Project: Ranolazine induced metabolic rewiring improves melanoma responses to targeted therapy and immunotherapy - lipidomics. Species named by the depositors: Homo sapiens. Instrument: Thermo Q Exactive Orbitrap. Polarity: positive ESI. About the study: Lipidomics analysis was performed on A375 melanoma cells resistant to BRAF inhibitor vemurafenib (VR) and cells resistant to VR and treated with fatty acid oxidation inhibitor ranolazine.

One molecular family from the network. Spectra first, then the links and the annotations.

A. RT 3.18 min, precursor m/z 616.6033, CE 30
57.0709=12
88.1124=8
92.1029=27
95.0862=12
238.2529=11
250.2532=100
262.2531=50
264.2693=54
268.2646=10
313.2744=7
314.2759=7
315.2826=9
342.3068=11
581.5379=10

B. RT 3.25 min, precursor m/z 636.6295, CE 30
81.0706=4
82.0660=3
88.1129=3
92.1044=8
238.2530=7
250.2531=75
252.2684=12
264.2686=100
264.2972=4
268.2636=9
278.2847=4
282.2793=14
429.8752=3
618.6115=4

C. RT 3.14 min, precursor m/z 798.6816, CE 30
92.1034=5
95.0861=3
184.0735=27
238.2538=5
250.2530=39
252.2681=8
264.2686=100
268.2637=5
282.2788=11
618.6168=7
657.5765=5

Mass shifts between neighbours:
C - B: 162.0521 (+C6H10O5)
B - A: 20.0262 (+H4O)

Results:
B: Fragments are those of a ceramide. Mass fits Cer 41:1;O2, C41H81NO3, as [M+H]+.
C: hexosylceramide; HexCer 41:1;O2; C47H91NO8; [M+H]+.
A: Main product ions: 268.2646 C17H34NO+, 264.2693 C18H34N+, 95.0862 C7H11+, 88.1124 C5H14N+, 57.0709 C4H9+. Lipid: Cer 41:2;O2 (C41H79NO3, [M+H-H2O]+).
